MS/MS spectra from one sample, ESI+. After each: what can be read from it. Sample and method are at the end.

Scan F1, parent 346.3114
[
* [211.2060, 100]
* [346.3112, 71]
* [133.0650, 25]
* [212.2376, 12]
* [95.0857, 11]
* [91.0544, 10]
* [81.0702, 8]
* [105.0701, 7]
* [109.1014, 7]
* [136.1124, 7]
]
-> Likely formula C23H40NO ([M]+, ion C23H40NO+). Class: Benzene and substituted derivatives. Confidence 0.96. Observed at 5.6 min.
Peaks:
346.3112 = C23H40NO+ precursor
212.2376 = C14H30N+ loss of C9H10O
211.2060 = C14H27O+ loss of C9H13N
136.1124 = C9H14N+
133.0650 = C9H9O+
109.1014 = C8H13+
105.0701 = C8H9+
95.0857 = C7H11+
91.0544 = C7H7+
81.0702 = C6H9+
Chance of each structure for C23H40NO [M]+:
CCCCCCCCCCC(=O)CCC[N+](C)(C)Cc1ccccc1 (in silico) 0.17
something else 0.83

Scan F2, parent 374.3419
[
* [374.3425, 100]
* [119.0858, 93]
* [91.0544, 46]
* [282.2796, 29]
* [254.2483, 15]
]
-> Likely formula C25H43NO ([M+H]+, ion C25H44NO+). Confidence 0.80. Observed at 5.6 min.
Peaks:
374.3425 = C25H44NO+ precursor
282.2796 = C18H36NO+ loss of C7H8
254.2483 = C16H32NO+ loss of C9H12
119.0858 = C9H11+
91.0544 = C7H7+
Chance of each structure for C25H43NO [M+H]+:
CCCCCCCCCCCCCCCC(=O)NC(C)Cc1ccccc1 (in silico) 0.18
CCCCCCCCCCCCCCCC(=O)NCC(C)c1ccccc1 (in silico) 0.03
something else 0.79

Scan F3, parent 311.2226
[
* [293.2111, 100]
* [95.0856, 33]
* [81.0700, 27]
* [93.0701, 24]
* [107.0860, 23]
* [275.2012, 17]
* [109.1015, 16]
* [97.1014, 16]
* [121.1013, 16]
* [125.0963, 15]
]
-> The ion is C18H31O4+. Confidence 1.00. Observed at 5.7 min.
Peaks:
293.2111 = C18H29O3+ loss of H2O
275.2012 = C18H27O2+ loss of 2 H2O
125.0963 = C8H13O+ loss of C10H18O3
121.1013 = C9H13+ loss of C9H18O4
109.1015 = C8H13+
107.0860 = C8H11+
97.1014 = C7H13+
95.0856 = C7H11+
93.0701 = C7H9+
81.0700 = C6H9+

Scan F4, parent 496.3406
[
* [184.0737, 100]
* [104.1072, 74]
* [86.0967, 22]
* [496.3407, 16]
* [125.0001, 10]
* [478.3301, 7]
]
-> Level 3: LPC 16:0 | C24H50NO7P | [M+H]+. Observed at 5.8 min.
Peaks:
496.3407 = C24H51NO7P+ precursor
478.3301 = C24H49NO6P+ loss of H2O
184.0737 = C5H15NO4P+
125.0001 = C2H6O4P+
104.1072 = C5H14NO+
86.0967 = C5H12N+

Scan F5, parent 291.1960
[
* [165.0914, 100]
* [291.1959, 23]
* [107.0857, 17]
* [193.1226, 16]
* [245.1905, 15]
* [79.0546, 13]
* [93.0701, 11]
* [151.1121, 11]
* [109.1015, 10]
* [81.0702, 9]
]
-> The ion is C18H27O3+. Confidence 1.00. Observed at 5.8 min.
Peaks:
291.1959 = C18H27O3+ precursor
245.1905 = C17H25O+ loss of CH2O2
193.1226 = C12H17O2+ loss of C6H10O
165.0914 = C10H13O2+ loss of C8H14O
151.1121 = C10H15O+ loss of C8H12O2
109.1015 = C8H13+ loss of C10H14O3
107.0857 = C8H11+ loss of C10H16O3
93.0701 = C7H9+ loss of C11H18O3
81.0702 = C6H9+
79.0546 = C6H7+

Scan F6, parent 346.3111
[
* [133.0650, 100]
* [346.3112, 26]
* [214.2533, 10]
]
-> The ion is C23H40NO+. Confidence 0.99. Observed at 5.8 min.
Peaks:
346.3112 = C23H40NO+ precursor
214.2533 = C14H32N+ loss of C9H8O
133.0650 = C9H9O+

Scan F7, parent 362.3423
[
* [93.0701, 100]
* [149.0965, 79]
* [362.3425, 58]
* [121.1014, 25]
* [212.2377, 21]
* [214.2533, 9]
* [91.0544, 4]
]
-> The ion is C24H44NO+. Confidence 1.00. Observed at 5.8 min.
Peaks:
362.3425 = C24H44NO+ precursor
214.2533 = C14H32N+ loss of C10H12O
212.2377 = C14H30N+ loss of C10H14O
149.0965 = C10H13O+
121.1014 = C9H13+
93.0701 = C7H9+
91.0544 = C7H7+

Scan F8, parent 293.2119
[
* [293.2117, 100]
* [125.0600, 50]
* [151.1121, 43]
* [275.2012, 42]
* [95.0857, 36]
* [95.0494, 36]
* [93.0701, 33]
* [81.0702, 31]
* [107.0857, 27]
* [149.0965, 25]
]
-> The ion is C18H29O3+. Class: Fatty Acyls. Confidence 1.00. Observed at 5.9 min.
Peaks:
293.2117 = C18H29O3+ precursor
275.2012 = C18H27O2+ loss of H2O
151.1121 = C10H15O+ loss of C8H14O2
149.0965 = C10H13O+ loss of C8H16O2
125.0600 = C7H9O2+ loss of C11H20O
107.0857 = C8H11+ loss of C10H18O3
95.0857 = C7H11+ loss of C11H18O3
95.0494 = C6H7O+ loss of C12H22O2
93.0701 = C7H9+
81.0702 = C6H9+

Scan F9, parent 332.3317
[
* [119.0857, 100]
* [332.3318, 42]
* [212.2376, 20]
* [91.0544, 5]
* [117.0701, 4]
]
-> The ion is C23H42N+. Confidence 1.00. Observed at 5.9 min.
Peaks:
332.3318 = C23H42N+ precursor
212.2376 = C14H30N+ loss of C9H12
119.0857 = C9H11+
117.0701 = C9H9+
91.0544 = C7H7+

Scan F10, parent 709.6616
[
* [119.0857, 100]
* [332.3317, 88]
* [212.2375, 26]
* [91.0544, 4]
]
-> Level 4: C47H85N2O2+. Observed at 5.9 min.
Peaks:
332.3317 = C23H42N+
212.2375 = C14H30N+
119.0857 = C9H11+
91.0544 = C7H7+

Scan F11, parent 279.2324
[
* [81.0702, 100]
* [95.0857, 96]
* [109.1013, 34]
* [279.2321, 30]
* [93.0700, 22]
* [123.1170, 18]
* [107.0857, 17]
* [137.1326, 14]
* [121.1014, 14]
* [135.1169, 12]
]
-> FA 18:3, C18H30O2, [M+H]+ (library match). Observed at 6.0 min.
Peaks:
279.2321 = C18H31O2+ precursor
137.1326 = C10H17+ loss of C8H14O2
135.1169 = C10H15+ loss of C8H16O2
123.1170 = C9H15+ loss of C9H16O2
121.1014 = C9H13+ loss of C9H18O2
109.1013 = C8H13+ loss of C10H18O2
107.0857 = C8H11+ loss of C10H20O2
95.0857 = C7H11+ loss of C11H20O2
93.0700 = C7H9+ loss of C11H22O2
81.0702 = C6H9+ loss of C12H22O2

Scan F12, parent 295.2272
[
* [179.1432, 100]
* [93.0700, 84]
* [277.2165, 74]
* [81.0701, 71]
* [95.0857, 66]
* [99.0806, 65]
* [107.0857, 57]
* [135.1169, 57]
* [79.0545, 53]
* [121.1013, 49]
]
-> Likely formula C18H30O3 ([M+H]+, ion C18H31O3+). Confidence 0.93. Observed at 6.1 min.
Peaks:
277.2165 = C18H29O2+ loss of H2O
179.1432 = C12H19O+ loss of C6H12O2
135.1169 = C10H15+ loss of C8H16O3
121.1013 = C9H13+ loss of C9H18O3
107.0857 = C8H11+ loss of C10H20O3
99.0806 = C6H11O+ loss of C12H20O2
95.0857 = C7H11+
93.0700 = C7H9+
81.0701 = C6H9+
79.0545 = C6H7+

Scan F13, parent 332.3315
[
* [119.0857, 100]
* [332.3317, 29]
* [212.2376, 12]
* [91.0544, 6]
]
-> The ion is C23H42N+. Class: Benzene and substituted derivatives. Confidence 1.00. Observed at 6.1 min.
Peaks:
332.3317 = C23H42N+ precursor
212.2376 = C14H30N+ loss of C9H12
119.0857 = C9H11+
91.0544 = C7H7+

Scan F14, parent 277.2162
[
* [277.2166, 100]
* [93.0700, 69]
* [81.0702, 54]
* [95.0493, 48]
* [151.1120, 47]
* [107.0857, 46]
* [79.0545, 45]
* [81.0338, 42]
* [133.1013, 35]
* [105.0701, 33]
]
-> The ion is C18H29O2+. Confidence 1.00. Observed at 6.1 min.
Peaks:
277.2166 = C18H29O2+ precursor
151.1120 = C10H15O+ loss of C8H14O
133.1013 = C10H13+ loss of C8H16O2
107.0857 = C8H11+ loss of C10H18O2
105.0701 = C8H9+ loss of C10H20O2
95.0493 = C6H7O+ loss of C12H22O
93.0700 = C7H9+ loss of C11H20O2
81.0702 = C6H9+ loss of C12H20O2
81.0338 = C5H5O+ loss of C13H24O
79.0545 = C6H7+ loss of C12H22O2

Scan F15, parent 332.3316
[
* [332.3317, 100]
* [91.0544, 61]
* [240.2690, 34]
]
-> [M]+ of C23H42N: Benzyl-dimethyl-tetradecylammonium, CCCCCCCCCCCCCC[N+](C)(C)Cc1ccccc1, or an isomer much like it. Confidence 0.99. Observed at 6.2 min.
Peaks:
332.3317 = C23H42N+ precursor
240.2690 = C16H34N+ loss of C7H8
91.0544 = C7H7+
Chance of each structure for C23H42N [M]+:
Benzyl-dimethyl-tetradecylammonium, CCCCCCCCCCCCCC[N+](C)(C)Cc1ccccc1 0.99
something else 0.01

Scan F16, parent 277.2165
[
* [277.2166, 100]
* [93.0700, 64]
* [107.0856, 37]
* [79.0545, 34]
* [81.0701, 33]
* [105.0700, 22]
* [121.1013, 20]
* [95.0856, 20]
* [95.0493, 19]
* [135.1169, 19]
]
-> The ion is C18H29O2+. Confidence 1.00. Observed at 6.2 min.
Peaks:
277.2166 = C18H29O2+ precursor
135.1169 = C10H15+ loss of C8H14O2
121.1013 = C9H13+ loss of C9H16O2
107.0856 = C8H11+ loss of C10H18O2
105.0700 = C8H9+ loss of C10H20O2
95.0856 = C7H11+ loss of C11H18O2
95.0493 = C6H7O+ loss of C12H22O
93.0700 = C7H9+ loss of C11H20O2
81.0701 = C6H9+ loss of C12H20O2
79.0545 = C6H7+ loss of C12H22O2

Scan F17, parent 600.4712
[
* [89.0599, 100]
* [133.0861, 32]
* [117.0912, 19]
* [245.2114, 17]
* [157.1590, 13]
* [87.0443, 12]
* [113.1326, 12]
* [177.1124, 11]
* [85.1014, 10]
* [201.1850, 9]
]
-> C30H62O10, [M+NH4]+: Polidocanol or an isomer (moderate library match). CCCCCCCCCCCCOCCOCCOCCOCCOCCOCCOCCOCCOCCO Chain isomers are possible. Observed at 6.2 min.
Peaks:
177.1124 = C8H17O4+
133.0861 = C6H13O3+
117.0912 = C6H13O2+
113.1326 = C8H17+
89.0599 = C4H9O2+
87.0443 = C4H7O2+
85.1014 = C6H13+

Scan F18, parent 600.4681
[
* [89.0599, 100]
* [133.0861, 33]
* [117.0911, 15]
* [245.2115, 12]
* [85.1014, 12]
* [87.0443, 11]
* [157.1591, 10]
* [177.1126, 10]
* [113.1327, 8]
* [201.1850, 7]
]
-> Tentative: Polidocanol (C30H62O10, [M+NH4]+), CCCCCCCCCCCCOCCOCCOCCOCCOCCOCCOCCOCCOCCO, or a close isomer. Branching and double-bond position are not determined by this spectrum. Observed at 6.2 min.
Peaks:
177.1126 = C8H17O4+
133.0861 = C6H13O3+
117.0911 = C6H13O2+
113.1327 = C8H17+
89.0599 = C4H9O2+
87.0443 = C4H7O2+
85.1014 = C6H13+

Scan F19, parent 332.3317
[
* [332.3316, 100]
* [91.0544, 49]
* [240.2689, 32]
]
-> [M]+ of C23H42N: Benzyl-dimethyl-tetradecylammonium, CCCCCCCCCCCCCC[N+](C)(C)Cc1ccccc1, or an isomer much like it. Confidence 0.99. Observed at 6.3 min.
Peaks:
332.3316 = C23H42N+ precursor
240.2689 = C16H34N+ loss of C7H8
91.0544 = C7H7+
Chance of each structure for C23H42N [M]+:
Benzyl-dimethyl-tetradecylammonium, CCCCCCCCCCCCCC[N+](C)(C)Cc1ccccc1 0.99
something else 0.01

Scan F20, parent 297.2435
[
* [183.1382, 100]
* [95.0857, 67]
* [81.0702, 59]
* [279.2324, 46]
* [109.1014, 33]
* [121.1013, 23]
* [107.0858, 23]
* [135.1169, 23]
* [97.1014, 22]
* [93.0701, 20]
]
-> The ion is C18H33O3+. Confidence 1.00. Observed at 6.4 min.
Peaks:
279.2324 = C18H31O2+ loss of H2O
183.1382 = C11H19O2+ loss of C7H14O
135.1169 = C10H15+ loss of C8H18O3
121.1013 = C9H13+ loss of C9H20O3
109.1014 = C8H13+ loss of C10H20O3
107.0858 = C8H11+ loss of C10H22O3
97.1014 = C7H13+
95.0857 = C7H11+
93.0701 = C7H9+
81.0702 = C6H9+

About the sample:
Species named by the depositors: Homo sapiens
MS platform: Q Exactive
Preparation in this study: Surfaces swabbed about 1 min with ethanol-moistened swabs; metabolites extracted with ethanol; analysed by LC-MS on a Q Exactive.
Extract: ethanol
Material: surface swab
Setting: house
Study: Homechem LCMS data
